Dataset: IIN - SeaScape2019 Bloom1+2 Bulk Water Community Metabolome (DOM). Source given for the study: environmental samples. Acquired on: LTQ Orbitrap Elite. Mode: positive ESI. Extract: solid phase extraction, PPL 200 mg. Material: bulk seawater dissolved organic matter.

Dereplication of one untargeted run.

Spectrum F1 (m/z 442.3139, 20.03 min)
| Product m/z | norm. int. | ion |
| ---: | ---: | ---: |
| 71.085 | 0.10 | C5H11+ |
| 87.044 | 0.06 | C4H7O2+ |
| 117.054 | 1.00 | C5H9O3+ |
| 121.064 | 0.09 | C8H9O+ |
| 161.080 | 0.05 | C7H13O4+ |
| 165.091 | 0.15 | C10H13O2+ |
| 247.205 | 0.08 | C17H27O+ |
| 291.231 | 0.11 | C19H31O2+ |
| 299.148 | 0.07 | C15H23O6+ |
ID: C24H44NO6+; most likely C24H40O6 as [M+NH4]+. No structure assigned. Likely class: Phenol ethers. Estimated probability 0.98.
Possible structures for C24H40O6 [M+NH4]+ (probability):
- CCCCCCCCCc1ccc(OCCOCCOCCOCC(=O)OC)cc1 0.43
- CCCCCCC(C)(C)c1ccc(OCCOCCOCCOCC(=O)OC)cc1 (in silico) 0.04
- not listed 0.53

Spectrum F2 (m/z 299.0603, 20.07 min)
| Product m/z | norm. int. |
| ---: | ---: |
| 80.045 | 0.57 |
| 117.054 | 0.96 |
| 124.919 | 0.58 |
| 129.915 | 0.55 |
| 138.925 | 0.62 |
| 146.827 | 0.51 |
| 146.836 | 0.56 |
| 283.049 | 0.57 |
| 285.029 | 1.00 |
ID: Unassigned.

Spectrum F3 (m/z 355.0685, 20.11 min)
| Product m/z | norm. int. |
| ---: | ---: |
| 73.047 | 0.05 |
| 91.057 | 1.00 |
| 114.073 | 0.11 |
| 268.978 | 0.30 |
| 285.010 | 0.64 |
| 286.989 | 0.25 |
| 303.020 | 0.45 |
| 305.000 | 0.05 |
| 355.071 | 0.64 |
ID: Unknown.

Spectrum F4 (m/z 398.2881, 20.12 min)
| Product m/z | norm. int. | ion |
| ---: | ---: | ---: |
| 71.085 | 0.14 | C5H11+ |
| 85.101 | 0.12 | C6H13+ |
| 117.054 | 1.00 | C5H9O3+ |
| 121.065 | 0.06 | C8H9O+ |
| 133.065 | 0.07 | C9H9O+ |
| 149.096 | 0.14 | C10H13O+ |
| 177.091 | 0.18 | C11H13O2+ |
| 255.122 | 0.22 | C13H19O5+ |
ID: Ion formula C22H40NO5+; adduct and structure open. Likely class: Phenol ethers. Estimated probability 1.00.

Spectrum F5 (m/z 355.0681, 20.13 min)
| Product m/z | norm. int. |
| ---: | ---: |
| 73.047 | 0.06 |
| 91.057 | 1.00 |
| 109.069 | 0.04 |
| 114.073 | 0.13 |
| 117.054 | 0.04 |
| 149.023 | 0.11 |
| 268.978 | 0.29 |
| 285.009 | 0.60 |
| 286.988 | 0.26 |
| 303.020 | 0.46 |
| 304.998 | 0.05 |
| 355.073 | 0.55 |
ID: Unknown.

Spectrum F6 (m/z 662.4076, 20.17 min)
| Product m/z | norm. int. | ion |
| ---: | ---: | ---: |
| 97.101 | 0.15 | C7H13+ |
| 107.085 | 0.08 | C8H11+ |
| 125.096 | 0.50 | C8H13O+ |
| 135.080 | 0.14 | C9H11O+ |
| 153.091 | 0.18 | C9H13O2+ |
| 157.122 | 0.12 | C9H17O2+ |
| 171.101 | 0.08 | C9H15O3+ |
| 189.112 | 0.06 | C9H17O4+ |
| 203.127 | 0.97 | C10H19O4+ |
| 227.127 | 0.05 | C12H19O4+ |
| 259.153 | 0.06 | C13H23O5+ |
| 411.237 | 0.11 | C22H35O7+ |
| 443.263 | 1.00 | C23H39O8+ |
ID: C33H60NO12+; most likely C33H56O12 as [M+NH4]+. No structure assigned. Estimated probability 0.99.
Possible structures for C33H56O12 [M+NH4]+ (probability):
- COC(=O)CCCCCCCC(=O)OCC(COC(=O)CCCCCCCC(=O)OC)OC(=O)CCCCCCCC(=O)OC (in silico) 0.17
- not listed 0.83

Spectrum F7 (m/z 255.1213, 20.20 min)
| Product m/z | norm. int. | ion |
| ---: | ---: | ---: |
| 59.049 | 0.11 | C3H7O+ |
| 117.054 | 1.00 | C5H9O3+ |
| 121.064 | 0.23 | C8H9O+ |
| 133.065 | 0.14 | C9H9O+ |
| 135.080 | 0.07 | C9H11O+ |
| 149.096 | 0.12 | C10H13O+ |
ID: Ion formula C13H19O5+; adduct and structure open. Estimated probability 0.98.

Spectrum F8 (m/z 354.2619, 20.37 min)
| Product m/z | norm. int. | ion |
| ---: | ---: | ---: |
| 57.070 | 0.09 | C4H9+ |
| 71.085 | 0.30 | C5H11+ |
| 79.021 | 0.08 |  |
| 83.085 | 0.07 | C6H11+ |
| 85.101 | 0.23 | C6H13+ |
| 93.036 | 0.14 |  |
| 95.016 | 0.16 |  |
| 97.101 | 0.08 | C7H13+ |
| 103.075 | 0.07 | C5H11O2+ |
| 117.054 | 1.00 | C5H9O3+ |
| 131.088 | 0.12 |  |
| 151.075 | 0.41 | C9H11O2+ |
| 211.096 | 0.20 | C11H15O4+ |
| 309.316 | 0.07 |  |
ID: C20H36NO4+; most likely C20H32O4 as [M+NH4]+. No structure assigned. Estimated probability 0.94.

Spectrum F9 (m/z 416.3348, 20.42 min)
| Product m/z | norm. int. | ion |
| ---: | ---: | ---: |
| 89.059 | 0.09 |  |
| 145.122 | 0.09 | C8H17O2+ |
| 178.107 | 0.06 | C7H16NO4+ |
| 234.169 | 1.00 | C11H24NO4+ |
| 254.211 | 0.94 | C15H28NO2+ |
| 298.237 | 0.10 | C17H32NO3+ |
ID: Ion formula C23H46NO5+; adduct and structure open. Likely class: Carboxylic acids and derivatives. Estimated probability 0.99.

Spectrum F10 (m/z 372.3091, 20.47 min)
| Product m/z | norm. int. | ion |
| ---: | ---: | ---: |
| 88.075 | 0.18 | C4H10NO+ |
| 106.086 | 0.42 | C4H12NO2+ |
| 190.144 | 1.00 | C9H20NO3+ |
| 199.112 | 0.07 |  |
| 222.127 | 0.06 |  |
| 254.211 | 0.18 | C15H28NO2+ |
| 311.294 | 0.15 | C20H39O2+ loss of CH3NO2 |
ID: Ion formula C21H42NO4+; adduct and structure open. Likely class: Carboxylic acids and derivatives. Estimated probability 0.98.

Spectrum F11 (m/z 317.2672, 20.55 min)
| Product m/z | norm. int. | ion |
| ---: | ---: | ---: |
| 57.070 | 0.27 | C4H9+ |
| 59.049 | 0.05 | C3H7O+ |
| 71.085 | 0.48 | C5H11+ |
| 85.101 | 0.44 | C6H13+ |
| 103.039 | 0.32 | C4H7O3+ |
| 117.054 | 1.00 | C5H9O3+ |
| 135.065 | 0.32 | C5H11O4+ |
ID: C18H37O4+; most likely C18H36O4 as [M+H]+. No structure assigned. Estimated probability 0.98.

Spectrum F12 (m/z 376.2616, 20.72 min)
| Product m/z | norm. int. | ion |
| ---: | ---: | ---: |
| 277.146 | 0.02 |  |
| 304.169 | 0.04 | C21H22NO+ loss of C5H12 |
| 319.192 | 0.16 | C22H25NO+• |
| 320.200 | 0.08 | C22H26NO+ loss of C4H8 |
| 346.215 | 0.07 | C24H28NO+ loss of C2H6 |
| 351.182 | 0.07 |  |
| 361.239 | 0.40 | C25H31NO+• |
| 376.263 | 1.00 | C26H34NO+ (precursor) |
ID: Ion formula C26H34NO+; adduct and structure open. Estimated probability 0.98.

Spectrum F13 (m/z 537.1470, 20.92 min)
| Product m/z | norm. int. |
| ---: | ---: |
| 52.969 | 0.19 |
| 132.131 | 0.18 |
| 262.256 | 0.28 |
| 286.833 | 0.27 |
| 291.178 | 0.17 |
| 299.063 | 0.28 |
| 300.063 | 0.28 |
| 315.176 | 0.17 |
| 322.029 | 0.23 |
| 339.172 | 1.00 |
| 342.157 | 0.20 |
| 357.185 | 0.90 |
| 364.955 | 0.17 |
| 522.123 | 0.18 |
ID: Unknown.

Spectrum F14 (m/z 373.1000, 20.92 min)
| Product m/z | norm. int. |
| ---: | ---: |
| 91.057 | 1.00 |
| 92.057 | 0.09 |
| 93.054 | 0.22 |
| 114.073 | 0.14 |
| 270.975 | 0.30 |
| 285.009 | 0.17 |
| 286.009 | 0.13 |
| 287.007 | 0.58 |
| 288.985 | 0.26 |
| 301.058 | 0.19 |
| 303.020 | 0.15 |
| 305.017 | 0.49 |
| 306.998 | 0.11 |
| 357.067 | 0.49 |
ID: No annotation.

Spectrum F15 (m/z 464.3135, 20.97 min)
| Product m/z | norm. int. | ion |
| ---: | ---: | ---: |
| 158.096 | 0.15 | C11H12N+ |
| 161.096 | 0.04 | C11H13O+ |
| 173.120 | 0.08 |  |
| 203.106 | 0.05 | C13H15O2+ |
| 278.154 | 0.10 | C19H20NO+ |
| 320.164 | 0.15 | C21H22NO2+ |
| 320.200 | 0.05 | C22H26NO+ |
| 334.215 | 0.06 | C23H28NO+ |
| 352.190 | 1.00 | C22H26NO3+ |
| 362.247 | 0.05 | C25H32NO+ |
| 376.226 | 0.06 | C25H30NO2+ loss of C5H12O |
| 377.271 | 0.13 | C26H35NO+• |
| 408.252 | 0.51 | C26H34NO3+ loss of C4H8 |
| 464.315 | 0.93 | C30H42NO3+ (precursor) |
ID: Ion formula C30H42NO3+; adduct and structure open. Estimated probability 0.95.

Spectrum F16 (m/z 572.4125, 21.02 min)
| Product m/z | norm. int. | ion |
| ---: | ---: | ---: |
| 71.085 | 0.36 | C5H11+ |
| 73.064 | 0.18 | C4H9O+ |
| 85.101 | 0.37 | C6H13+ |
| 87.044 | 0.51 | C4H7O2+ |
| 89.059 | 0.98 |  |
| 101.096 | 0.18 | C6H13O+ |
| 103.039 | 0.30 | C4H7O3+ |
| 121.065 | 0.19 | C8H9O+ |
| 135.080 | 0.22 | C9H11O+ |
| 145.122 | 1.00 | C8H17O2+ |
| 165.090 | 0.22 | C10H13O2+ |
| 221.116 | 0.20 | C13H17O3+ |
| 247.205 | 0.28 | C17H27O+ |
| 291.232 | 0.24 | C19H31O2+ |
ID: C31H58NO8+; most likely C31H54O8 as [M+NH4]+. No structure assigned. Likely class: Phenol ethers. Estimated probability 0.93.

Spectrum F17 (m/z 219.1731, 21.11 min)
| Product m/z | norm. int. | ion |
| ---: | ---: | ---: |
| 145.101 | 0.01 | C11H13+ loss of C4H10O |
| 159.116 | 0.01 | C12H15+ loss of C3H8O |
| 177.126 | 0.01 | C12H17O+ loss of C3H6 |
| 201.127 | 0.01 |  |
| 201.163 | 0.01 | C15H21+ loss of H2O |
| 203.142 | 0.02 | C14H19O+ loss of CH4 |
| 219.174 | 1.00 | C15H23O+ (precursor) |
ID: Ion formula C15H23O+; adduct and structure open. Estimated probability 0.99.

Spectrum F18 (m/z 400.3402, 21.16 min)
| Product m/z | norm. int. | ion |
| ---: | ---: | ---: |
| 85.101 | 0.06 | C6H13+ |
| 218.175 | 1.00 | C11H24NO3+ |
| 254.211 | 0.20 | C15H28NO2+ |
ID: Ion formula C23H46NO4+; adduct and structure open. Likely class: Carboxylic acids and derivatives. Estimated probability 1.00.

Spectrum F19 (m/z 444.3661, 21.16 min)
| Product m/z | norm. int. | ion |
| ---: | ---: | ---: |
| 57.070 | 0.04 | C4H9+ |
| 59.049 | 0.44 | C3H7O+ |
| 90.055 | 0.24 | C3H8NO2+ |
| 115.111 | 0.10 | C7H15O+ |
| 117.091 | 0.05 | C6H13O2+ |
| 148.097 | 0.13 | C6H14NO3+ |
| 173.153 | 0.07 | C10H21O2+ |
| 254.211 | 1.00 | C15H28NO2+ |
| 262.201 | 0.10 | C13H28NO4+ |
| 312.253 | 0.51 | C18H34NO3+ |
ID: Ion formula C25H50NO5+; adduct and structure open. Likely class: Carboxylic acids and derivatives. Estimated probability 0.95.

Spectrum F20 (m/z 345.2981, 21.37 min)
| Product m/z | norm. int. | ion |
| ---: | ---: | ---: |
| 151.075 | 0.04 |  |
| 186.127 | 0.05 |  |
| 187.130 | 0.05 |  |
| 227.200 | 1.00 | C14H27O2+ |
| 233.089 | 0.04 |  |
| 255.231 | 0.19 | C16H31O2+ loss of C4H10O2 |
| 335.997 | 0.07 |  |
ID: C20H41O4+; most likely C20H40O4 as [M+H]+. No structure assigned. Likely class: Fatty Acyls. Estimated probability 0.95.
Possible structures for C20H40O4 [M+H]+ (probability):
- 2-(2-butoxyethoxy)ethyl dodecanoate, CCCCCCCCCCCC(=O)OCCOCCOCCCC 0.49
- not listed 0.51

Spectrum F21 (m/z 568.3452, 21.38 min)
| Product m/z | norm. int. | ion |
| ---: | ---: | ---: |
| 71.085 | 0.16 | C5H11+ |
| 85.101 | 0.24 | C6H13+ |
| 89.059 | 1.00 | C4H9O2+ |
| 95.085 | 0.11 | C7H11+ |
| 97.101 | 0.12 | C7H13+ |
| 117.054 | 0.16 | C5H9O3+ |
| 133.086 | 0.74 | C6H13O3+ |
| 163.038 | 0.19 | C9H7O3+ |
| 177.113 | 0.26 |  |
| 219.102 | 0.15 | C13H15O3+ |
| 241.216 | 0.13 | C15H29O2+ |
| 269.247 | 0.83 | C17H33O2+ |
| 283.081 | 0.22 | C13H15O7+ |
| 351.143 | 0.49 | C18H23O7+ |
ID: C30H50NO9+; most likely C30H46O9 as [M+NH4]+. No structure assigned. Likely class: Benzene and substituted derivatives. Estimated probability 0.94.

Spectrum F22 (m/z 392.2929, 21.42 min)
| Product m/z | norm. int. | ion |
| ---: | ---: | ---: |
| 280.169 | 0.30 | C19H22NO+ |
| 281.172 | 0.03 |  |
| 336.231 | 0.53 | C23H30NO+ loss of C4H8 |
| 337.235 | 0.06 |  |
| 392.294 | 1.00 | C27H38NO+ (precursor) |
ID: C27H38NO+; most likely C27H37NO as [M+H]+. No structure assigned. Estimated probability 0.80.

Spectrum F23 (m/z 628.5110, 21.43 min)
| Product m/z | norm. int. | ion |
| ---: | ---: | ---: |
| 101.059 | 0.18 | C5H9O2+ |
| 144.101 | 0.05 | C7H14NO2+ |
| 236.148 | 0.24 | C10H22NO5+ |
| 400.304 | 0.19 | C22H42NO5+ |
| 418.315 | 0.43 | C22H44NO6+ |
| 428.335 | 0.19 | C24H46NO5+ |
| 446.346 | 1.00 | C24H48NO6+ |
| 628.512 | 0.60 | C36H70NO7+ (precursor) |
ID: Level 3: DGTS 26:0 | C36H69NO7 | [M+H]+. Sum composition; the individual chains are not resolved.

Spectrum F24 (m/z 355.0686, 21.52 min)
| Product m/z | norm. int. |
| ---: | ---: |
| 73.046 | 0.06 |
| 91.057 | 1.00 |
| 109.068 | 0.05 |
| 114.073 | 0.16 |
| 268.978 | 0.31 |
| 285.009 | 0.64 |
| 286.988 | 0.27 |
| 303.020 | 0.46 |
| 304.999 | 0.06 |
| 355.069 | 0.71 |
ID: No annotation.

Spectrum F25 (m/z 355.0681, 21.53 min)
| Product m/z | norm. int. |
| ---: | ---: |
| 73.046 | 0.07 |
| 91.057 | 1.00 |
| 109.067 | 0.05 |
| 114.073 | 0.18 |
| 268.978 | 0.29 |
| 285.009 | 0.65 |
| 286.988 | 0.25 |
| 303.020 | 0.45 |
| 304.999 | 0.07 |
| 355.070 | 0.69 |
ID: No annotation.

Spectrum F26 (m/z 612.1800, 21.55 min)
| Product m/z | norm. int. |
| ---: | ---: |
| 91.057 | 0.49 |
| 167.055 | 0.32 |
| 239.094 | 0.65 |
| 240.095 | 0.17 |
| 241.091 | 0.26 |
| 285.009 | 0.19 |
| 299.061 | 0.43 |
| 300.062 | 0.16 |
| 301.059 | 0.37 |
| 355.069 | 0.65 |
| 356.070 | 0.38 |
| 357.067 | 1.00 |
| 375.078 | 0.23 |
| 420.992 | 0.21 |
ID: Unknown.

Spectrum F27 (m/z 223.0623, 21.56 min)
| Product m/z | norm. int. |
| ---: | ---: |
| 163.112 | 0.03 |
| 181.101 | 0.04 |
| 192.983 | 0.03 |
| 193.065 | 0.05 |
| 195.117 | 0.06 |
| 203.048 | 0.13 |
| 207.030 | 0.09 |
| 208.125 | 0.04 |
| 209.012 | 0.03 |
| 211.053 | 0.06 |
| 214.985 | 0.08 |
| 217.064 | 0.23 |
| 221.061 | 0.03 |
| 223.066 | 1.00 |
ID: Unassigned.

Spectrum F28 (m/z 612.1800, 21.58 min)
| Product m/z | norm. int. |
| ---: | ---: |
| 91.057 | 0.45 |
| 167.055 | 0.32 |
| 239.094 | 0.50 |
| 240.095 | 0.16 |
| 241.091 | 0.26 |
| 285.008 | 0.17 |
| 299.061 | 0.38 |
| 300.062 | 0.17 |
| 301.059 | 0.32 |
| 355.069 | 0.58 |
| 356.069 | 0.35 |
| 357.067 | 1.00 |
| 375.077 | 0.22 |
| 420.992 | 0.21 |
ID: Not annotated.

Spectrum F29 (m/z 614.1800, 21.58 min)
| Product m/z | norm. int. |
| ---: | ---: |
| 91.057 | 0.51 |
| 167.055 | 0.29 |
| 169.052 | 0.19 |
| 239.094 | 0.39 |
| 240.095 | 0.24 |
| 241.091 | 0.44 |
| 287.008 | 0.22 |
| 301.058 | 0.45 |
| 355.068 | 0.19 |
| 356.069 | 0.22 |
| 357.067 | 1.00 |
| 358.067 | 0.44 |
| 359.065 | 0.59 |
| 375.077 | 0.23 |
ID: Not annotated.

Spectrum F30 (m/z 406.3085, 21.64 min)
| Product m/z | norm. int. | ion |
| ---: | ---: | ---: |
| 294.184 | 0.40 | C20H24NO+ |
| 350.247 | 0.63 | C24H32NO+ loss of C4H8 |
| 377.270 | 0.05 |  |
| 406.309 | 1.00 | C28H40NO+ (precursor) |
ID: C28H40NO+; most likely C28H39NO as [M+H]+. No structure assigned. Estimated probability 0.73.
